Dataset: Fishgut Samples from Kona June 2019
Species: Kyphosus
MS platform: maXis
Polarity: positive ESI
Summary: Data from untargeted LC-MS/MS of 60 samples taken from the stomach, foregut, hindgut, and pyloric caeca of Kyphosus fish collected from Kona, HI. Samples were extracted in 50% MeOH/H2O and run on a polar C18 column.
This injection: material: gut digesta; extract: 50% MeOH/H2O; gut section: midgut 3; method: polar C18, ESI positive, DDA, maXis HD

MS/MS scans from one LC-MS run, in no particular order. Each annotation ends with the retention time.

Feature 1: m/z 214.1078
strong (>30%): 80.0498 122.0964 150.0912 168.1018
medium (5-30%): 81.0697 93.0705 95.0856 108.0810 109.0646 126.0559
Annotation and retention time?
C10H15NO4, [M+H]+: kainic acid or an isomer (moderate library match). C=C(C)C1CNC(C(=O)O)C1CC(=O)O. Class: Organic acids and derivatives > Carboxylic acids and derivatives. RT 1.4 min.
Peak assignments: 80.0498: C5H6N+; 81.0697: C6H9+; 93.0705: C7H9+; 95.0856: C7H11+; 108.0810: C7H10N+; 109.0646: C7H9O+; 122.0964: C8H12N+; 126.0559: C6H8NO2+; 150.0912: C9H12NO+; 168.1018: C9H14NO2+

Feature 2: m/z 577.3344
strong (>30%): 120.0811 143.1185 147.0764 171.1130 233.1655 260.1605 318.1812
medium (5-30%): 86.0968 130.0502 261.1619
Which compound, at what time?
C28H45N6O7+; most likely C28H44N6O7 as [M+H]+. No structure assigned. Class: Polypeptides. (p = 0.98). RT 3.8 min.
Peak assignments: 86.0968: C5H12N+; 120.0811: C8H10N+; 130.0502: C5H8NO3+; 143.1185: C7H15N2O+; 147.0764: C5H11N2O3+; 171.1130: C8H15N2O2+; 233.1655: C14H21N2O+; 260.1605: C11H22N3O4+; 318.1812: C17H24N3O3+

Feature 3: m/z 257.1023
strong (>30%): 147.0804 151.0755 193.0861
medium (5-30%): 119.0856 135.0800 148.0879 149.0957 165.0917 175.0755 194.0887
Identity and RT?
C12H17O6+; most likely C12H16O6 as [M+H]+. No structure assigned. (p = 0.93). RT 3.5 min.
Peak assignments: 119.0856: C9H11+; 135.0800: C9H11O+; 147.0804: C10H11O+; 148.0879: C10H12O+•; 149.0957: C10H13O+; 151.0755: C9H11O2+; 165.0917: C10H13O2+; 175.0755: C11H11O2+; 193.0861: C11H13O3+
Possible structures for C12H16O6 [M+H]+ (probability): Paralactonic acid D, CC1C=C(CCC(=O)O)C(=O)OC1CCC(=O)O, p=0.07; CC1(C)CC(=O)C(C(CC(=O)O)C(=O)O)=C(O)C1, p=0.04; not listed, p=0.89

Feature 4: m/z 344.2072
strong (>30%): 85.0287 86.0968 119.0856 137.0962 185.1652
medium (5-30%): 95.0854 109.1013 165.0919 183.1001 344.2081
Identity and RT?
acylcarnitine; CAR 10:2;O2; C17H29NO6; [M+H]+. The places of the oxygens and of any double bond are not determined. RT 3.9 min.
Peak assignments: 85.0287: C4H5O2+; 86.0968: C5H12N+; 95.0854: C7H11+; 109.1013: C8H13+; 119.0856: C9H11+; 137.0962: C9H13O+; 165.0919: C10H13O2+; 344.2081: C17H30NO6+ precursor

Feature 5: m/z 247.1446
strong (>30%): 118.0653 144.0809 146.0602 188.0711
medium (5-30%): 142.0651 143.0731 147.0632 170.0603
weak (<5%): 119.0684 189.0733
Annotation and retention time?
Ion formula C14H19N2O2+; adduct and structure open. Class: Carboxylic acids and derivatives. (p = 1.00). RT 3.1 min.
Peak assignments: 118.0653: C8H8N+; 142.0651: C10H8N+; 143.0731: C10H9N+•; 144.0809: C10H10N+; 146.0602: C9H8NO+; 170.0603: C11H8NO+; 188.0711: C11H10NO2+

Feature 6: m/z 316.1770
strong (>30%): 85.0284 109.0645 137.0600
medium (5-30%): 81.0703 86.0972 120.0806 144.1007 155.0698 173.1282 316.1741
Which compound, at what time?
acylcarnitine; CAR 8:2;O2; C15H25NO6; [M+H]+. Only the carbons, unsaturation and extra oxygens of the chain are known. RT 3.2 min.
Peak assignments: 81.0703: C6H9+; 85.0284: C4H5O2+; 86.0972: C5H12N+; 109.0645: C7H9O+; 120.0806: C8H10N+; 137.0600: C8H9O2+; 155.0698: C8H11O3+; 316.1741: C15H26NO6+ precursor

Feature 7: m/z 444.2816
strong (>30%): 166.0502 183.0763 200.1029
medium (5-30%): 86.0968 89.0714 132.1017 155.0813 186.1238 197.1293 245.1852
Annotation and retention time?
C20H38N5O6+; most likely C20H37N5O6 as [M+H]+. No structure assigned. (p = 0.90). RT 3.8 min.
Peak assignments: 86.0968: C5H12N+; 89.0714: C3H9N2O+; 132.1017: C6H14NO2+; 155.0813: C7H11N2O2+; 166.0502: C8H8NO3+; 183.0763: C8H11N2O3+; 186.1238: C8H16N3O2+; 197.1293: C10H17N2O2+; 200.1029: C8H14N3O3+; 245.1852: C12H25N2O3+

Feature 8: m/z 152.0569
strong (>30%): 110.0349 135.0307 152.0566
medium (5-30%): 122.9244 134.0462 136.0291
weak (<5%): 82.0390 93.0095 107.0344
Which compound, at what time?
Ion formula C5H6N5O+; adduct and structure open. Class: Imidazopyrimidines. (p = 1.00). RT 0.9 min.
Peak assignments: 107.0344: C4H3N4+; 110.0349: C4H4N3O+; 134.0462: C5H4N5+; 135.0307: C5H3N4O+; 152.0566: C5H6N5O+ precursor

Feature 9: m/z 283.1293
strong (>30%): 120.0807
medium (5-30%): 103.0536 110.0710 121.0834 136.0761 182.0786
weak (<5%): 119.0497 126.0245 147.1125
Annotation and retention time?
C13H19N2O5+; most likely C13H18N2O5 as [M+H]+. No structure assigned. Class: Carboxylic acids and derivatives. (p = 0.94). RT 1.2 min.
Peak assignments: 103.0536: C8H7+; 119.0497: C8H7O+; 120.0807: C8H10N+; 136.0761: C8H10NO+; 147.1125: C6H15N2O2+
Possible structures for C13H18N2O5 [M+H]+ (probability): Thr-Tyr, CC(O)C(N)C(=O)NC(Cc1ccc(O)cc1)C(=O)O, p=0.11; not listed, p=0.89

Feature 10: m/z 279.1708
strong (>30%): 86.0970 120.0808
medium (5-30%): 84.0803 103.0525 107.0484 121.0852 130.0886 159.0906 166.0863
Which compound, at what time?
Tentative: H-Leu-Phe-OH (C15H22N2O3, [M+H]+), C(=O)(NC(Cc1ccccc1)C(=O)O)C(N)CC(C)C, or a close isomer. (Organic acids and derivatives > Carboxylic acids and derivatives). RT 3.7 min.
Peak assignments: 84.0803: C5H10N+; 86.0970: C5H12N+; 120.0808: C8H10N+; 166.0863: C9H12NO2+

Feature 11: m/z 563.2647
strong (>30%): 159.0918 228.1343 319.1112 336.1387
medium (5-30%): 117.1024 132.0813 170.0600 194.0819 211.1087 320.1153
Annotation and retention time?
C26H39N6O6S+; most likely C26H38N6O6S as [M+H]+. No structure assigned. Class: Polypeptides. (p = 0.98). RT 4.0 min.
Peak assignments: 117.1024: C5H13N2O+; 132.0813: C9H10N+; 159.0918: C10H11N2+; 194.0819: C10H12NO3+; 211.1087: C10H15N2O3+; 228.1343: C10H18N3O3+; 319.1112: C16H19N2O3S+
Possible structures for C26H38N6O6S [M+H]+ (probability): CSCCC(NC(=O)C(Cc1c[nH]c2ccccc12)NC(=O)C(CCC(N)=O)NC(=O)C(N)C(C)C)C(=O)O (in silico), p=0.23; not listed, p=0.77

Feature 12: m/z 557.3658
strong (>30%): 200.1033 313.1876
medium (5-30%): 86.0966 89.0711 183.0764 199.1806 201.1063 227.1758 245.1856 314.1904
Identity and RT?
C26H49N6O7+; most likely C26H48N6O7 as [M+H]+. No structure assigned. Class: Carboxylic acids and derivatives. (p = 0.99). RT 4.2 min.
Peak assignments: 86.0966: C5H12N+; 89.0711: C3H9N2O+; 183.0764: C8H11N2O3+; 199.1806: C11H23N2O+; 200.1033: C8H14N3O3+; 227.1758: C12H23N2O2+; 245.1856: C12H25N2O3+; 313.1876: C14H25N4O4+

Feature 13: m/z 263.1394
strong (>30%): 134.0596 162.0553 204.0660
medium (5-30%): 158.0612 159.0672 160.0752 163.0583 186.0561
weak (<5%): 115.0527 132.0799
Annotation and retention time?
Ion formula C14H19N2O3+; adduct and structure open. (p = 0.99). RT 1.8 min.
Peak assignments: 132.0799: C9H10N+; 134.0596: C8H8NO+; 160.0752: C10H10NO+; 162.0553: C9H8NO2+; 204.0660: C11H10NO3+
Possible structures for C14H18N2O3 [M+H]+ (probability): C[N+](C)(C)C(Cc1c[nH]c2ccc(O)cc12)C(=O)[O-], p=0.13; not listed, p=0.87

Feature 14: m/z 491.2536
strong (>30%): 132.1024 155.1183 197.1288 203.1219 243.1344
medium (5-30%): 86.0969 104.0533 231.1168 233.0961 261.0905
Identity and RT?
C21H39N4O7S+; most likely C21H38N4O7S as [M+H]+. No structure assigned. Class: Carboxylic acids and derivatives. (p = 0.94). RT 3.9 min.
Peak assignments: 86.0969: C5H12N+; 104.0533: C4H10NS+; 132.1024: C6H14NO2+; 155.1183: C8H15N2O+; 197.1288: C10H17N2O2+; 203.1219: C9H19N2OS+; 243.1344: C11H19N2O4+

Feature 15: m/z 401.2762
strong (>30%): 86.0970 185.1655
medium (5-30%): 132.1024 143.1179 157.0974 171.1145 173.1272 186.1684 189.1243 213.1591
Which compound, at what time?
C19H37N4O5+; most likely C19H36N4O5 as [M+H]+. No structure assigned. Class: Polypeptides. (p = 0.94). RT 3.9 min.
Peak assignments: 86.0970: C5H12N+; 132.1024: C6H14NO2+; 143.1179: C7H15N2O+; 157.0974: C7H13N2O2+; 185.1655: C10H21N2O+; 189.1243: C8H17N2O3+; 213.1591: C11H21N2O2+

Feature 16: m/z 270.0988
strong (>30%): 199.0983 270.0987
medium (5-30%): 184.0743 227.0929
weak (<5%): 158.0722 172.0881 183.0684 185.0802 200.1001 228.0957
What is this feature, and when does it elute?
C13H12N5O2+; most likely C13H11N5O2 as [M+H]+. No structure assigned. (p = 0.95). RT 1.3 min.
Peak assignments: 158.0722: C9H8N3+; 184.0743: C10H8N4+•; 199.0983: C11H11N4+; 227.0929: C12H11N4O+; 270.0987: C13H12N5O2+ precursor
Possible structures for C13H11N5O2 [M+H]+ (probability): Cn1c(=O)[nH]c(=O)c2c1nc1n2Cc2ccccc2N1 (in silico), p=0.06; Cn1c(=O)[nH]c(=O)c2c1nc1n(C)c3ccccc3n21 (in silico), p=0.06; O=c1[nH]cc(-c2cc(C3CC3)c3nccn3n2)c(=O)[nH]1, p=0.04; not listed, p=0.84

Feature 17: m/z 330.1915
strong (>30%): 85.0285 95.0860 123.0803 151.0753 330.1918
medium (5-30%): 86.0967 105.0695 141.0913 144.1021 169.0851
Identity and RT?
CAR 9:2;O2, C16H27NO6, [M+H]+; acylcarnitine by its class-specific fragments. RT 3.6 min.
Peak assignments: 85.0285: C4H5O2+; 86.0967: C5H12N+; 95.0860: C7H11+; 105.0695: C8H9+; 123.0803: C8H11O+; 141.0913: C8H13O2+; 144.1021: C7H14NO2+; 151.0753: C9H11O2+; 169.0851: C9H13O3+; 330.1918: C16H28NO6+ precursor

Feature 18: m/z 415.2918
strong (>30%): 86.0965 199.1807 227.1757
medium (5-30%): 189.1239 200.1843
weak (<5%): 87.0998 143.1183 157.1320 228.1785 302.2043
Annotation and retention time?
C20H39N4O5+; most likely C20H38N4O5 as [M+H]+. No structure assigned. Class: Polypeptides. (p = 0.97). RT 4.0 min.
Peak assignments: 86.0965: C5H12N+; 189.1239: C8H17N2O3+; 199.1807: C11H23N2O+; 227.1757: C12H23N2O2+

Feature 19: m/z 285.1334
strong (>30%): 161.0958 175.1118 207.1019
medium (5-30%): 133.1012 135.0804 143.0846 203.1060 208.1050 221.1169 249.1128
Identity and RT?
C14H21O6+; most likely C14H20O6 as [M+H]+. No structure assigned. (p = 0.96). RT 4.0 min.
Peak assignments: 133.1012: C10H13+; 135.0804: C9H11O+; 143.0846: C11H11+; 161.0958: C11H13O+; 175.1118: C12H15O+; 203.1060: C13H15O2+; 207.1019: C12H15O3+; 221.1169: C13H17O3+; 249.1128: C14H17O4+

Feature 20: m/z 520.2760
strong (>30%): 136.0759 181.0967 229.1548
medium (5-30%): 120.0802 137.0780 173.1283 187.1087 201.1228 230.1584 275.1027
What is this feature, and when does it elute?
C25H38N5O7+; most likely C25H37N5O7 as [M+H]+. No structure assigned. (p = 0.95). RT 3.5 min.
Peak assignments: 120.0802: C8H10N+; 136.0759: C8H10NO+; 173.1283: C8H17N2O2+; 181.0967: C9H13N2O2+; 187.1087: C8H15N2O3+; 201.1228: C9H17N2O3+; 229.1548: C11H21N2O3+; 275.1027: C14H15N2O4+
Possible structures for C25H37N5O7 [M+H]+ (probability): CCC(C)C(NC(=O)C1CCCN1C(=O)C(CCC(N)=O)NC(=O)C(N)Cc1ccc(O)cc1)C(=O)O (in silico), p=0.07; CC(C)CC(NC(=O)C1CCCN1C(=O)C(CCC(N)=O)NC(=O)C(N)Cc1ccc(O)cc1)C(=O)O (in silico), p=0.06; CC(C)CC(NC(=O)C(CCC(N)=O)NC(=O)C(N)Cc1ccc(O)cc1)C(=O)N1CCCC1C(=O)O, p=0.04; not listed, p=0.83

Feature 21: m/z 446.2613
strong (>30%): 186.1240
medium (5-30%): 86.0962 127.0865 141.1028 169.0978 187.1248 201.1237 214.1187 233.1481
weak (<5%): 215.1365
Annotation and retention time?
C19H36N5O7+; most likely C19H35N5O7 as [M+H]+. No structure assigned. (p = 0.95). RT 3.1 min.
Peak assignments: 86.0962: C5H12N+; 127.0865: C6H11N2O+; 141.1028: C7H13N2O+; 169.0978: C8H13N2O2+; 186.1240: C8H16N3O2+; 201.1237: C9H17N2O3+; 214.1187: C9H16N3O3+
Possible structures for C19H35N5O7 [M+H]+ (probability): CC(C)CC(NC(=O)C(NC(=O)C(N)CC(N)=O)C(C)C)C(=O)NC(C(=O)O)C(C)O (in silico), p=0.09; CCC(C)C(NC(=O)C(NC(=O)C(N)CC(N)=O)C(C)C)C(=O)NC(C(=O)O)C(C)O (in silico), p=0.05; not listed, p=0.86

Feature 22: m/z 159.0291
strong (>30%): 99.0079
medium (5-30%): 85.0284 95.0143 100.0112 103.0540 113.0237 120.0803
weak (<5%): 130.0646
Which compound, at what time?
C6H7O5+; most likely C6H6O5 as [M+H]+. No structure assigned. (p = 0.95). RT 0.8 min.
Peak assignments: 85.0284: C4H5O2+; 99.0079: C4H3O3+; 113.0237: C5H5O3+
Possible structures for C6H6O5 [M+H]+ (probability): Maleylacetic acid, O=C(O)C=CC(=O)CC(=O)O, p=0.40; not listed, p=0.60

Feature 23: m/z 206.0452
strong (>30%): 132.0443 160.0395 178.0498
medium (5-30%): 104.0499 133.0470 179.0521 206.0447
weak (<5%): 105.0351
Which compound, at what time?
Putatively xanthurenic acid (C10H7NO4, [M+H]+): O=C(O)c1cc(O)c2cccc(O)c2n1. Belongs to Organoheterocyclic compounds > Quinolines and derivatives. RT 3.0 min.
Peak assignments: 104.0499: C7H6N+; 132.0443: C8H6NO+; 160.0395: C9H6NO2+; 178.0498: C9H8NO3+; 206.0447: C10H8NO4+ precursor

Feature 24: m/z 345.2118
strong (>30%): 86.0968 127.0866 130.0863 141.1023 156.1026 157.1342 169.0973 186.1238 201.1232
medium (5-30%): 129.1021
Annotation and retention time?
C15H29N4O5+; most likely C15H28N4O5 as [M+H]+. No structure assigned. (p = 0.94). RT 3.3 min.
Peak assignments: 86.0968: C5H12N+; 127.0866: C6H11N2O+; 129.1021: C6H13N2O+; 130.0863: C6H12NO2+; 141.1023: C7H13N2O+; 156.1026: C8H14NO2+; 157.1342: C8H17N2O+; 169.0973: C8H13N2O2+; 186.1238: C8H16N3O2+; 201.1232: C9H17N2O3+
Possible structures for C15H28N4O5 [M+H]+ (probability): Asn-Leu-Val, CC(C)CC(NC(=O)C(N)CC(N)=O)C(=O)NC(C(=O)O)C(C)C, p=0.07; Asn-Val-Leu, CC(C)CC(NC(=O)C(NC(=O)C(N)CC(N)=O)C(C)C)C(=O)O, p=0.05; Leu-Asn-Val, CC(C)CC(N)C(=O)NC(CC(N)=O)C(=O)NC(C(=O)O)C(C)C, p=0.04; not listed, p=0.84

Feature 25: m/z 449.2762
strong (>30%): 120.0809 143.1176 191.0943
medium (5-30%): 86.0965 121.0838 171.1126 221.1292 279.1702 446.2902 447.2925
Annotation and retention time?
C23H37N4O5+; most likely C23H36N4O5 as [M+H]+. No structure assigned. Class: Polypeptides. (p = 0.92). RT 4.1 min.
Peak assignments: 86.0965: C5H12N+; 120.0809: C8H10N+; 143.1176: C7H15N2O+; 171.1126: C8H15N2O2+; 191.0943: C11H13NO2+•; 221.1292: C12H17N2O2+; 279.1702: C15H23N2O3+

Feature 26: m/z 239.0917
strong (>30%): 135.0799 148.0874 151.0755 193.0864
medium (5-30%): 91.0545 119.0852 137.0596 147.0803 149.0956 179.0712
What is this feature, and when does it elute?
C12H15O5+; most likely C12H14O5 as [M+H]+. No structure assigned. (p = 0.76). RT 3.4 min.
Peak assignments: 91.0545: C7H7+; 119.0852: C9H11+; 135.0799: C9H11O+; 137.0596: C8H9O2+; 147.0803: C10H11O+; 148.0874: C10H12O+•; 149.0956: C10H13O+; 151.0755: C9H11O2+; 179.0712: C10H11O3+; 193.0864: C11H13O3+

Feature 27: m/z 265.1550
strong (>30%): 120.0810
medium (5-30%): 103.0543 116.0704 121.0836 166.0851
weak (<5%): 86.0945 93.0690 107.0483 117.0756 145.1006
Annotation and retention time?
C14H21N2O3+; most likely C14H20N2O3 as [M+H]+. No structure assigned. Class: Carboxylic acids and derivatives. (p = 0.99). RT 3.3 min.
Peak assignments: 103.0543: C8H7+; 116.0704: C5H10NO2+; 120.0810: C8H10N+

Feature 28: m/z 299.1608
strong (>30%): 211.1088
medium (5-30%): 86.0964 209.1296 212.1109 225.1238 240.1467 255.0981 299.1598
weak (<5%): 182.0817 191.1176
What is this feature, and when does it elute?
Ion formula probably C14H23N2O5+. (p = 0.77). RT 1.7 min.
Peak assignments: 86.0964: C5H12N+; 182.0817: C9H12NO3+; 191.1176: C11H15N2O+; 211.1088: C10H15N2O3+; 225.1238: C11H17N2O3+; 240.1467: C12H20N2O3+•; 255.0981: C11H15N2O5+; 299.1598: C14H23N2O5+ precursor

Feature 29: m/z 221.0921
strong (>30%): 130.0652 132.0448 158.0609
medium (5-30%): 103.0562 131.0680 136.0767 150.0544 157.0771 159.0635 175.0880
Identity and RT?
Ion formula C11H13N2O3+; adduct and structure open. This ion alone may not settle the call. (p = 0.98). RT 0.9 min.
Peak assignments: 130.0652: C9H8N+; 132.0448: C8H6NO+; 136.0767: C8H10NO+; 150.0544: C8H8NO2+; 157.0771: C10H9N2+; 158.0609: C10H8NO+
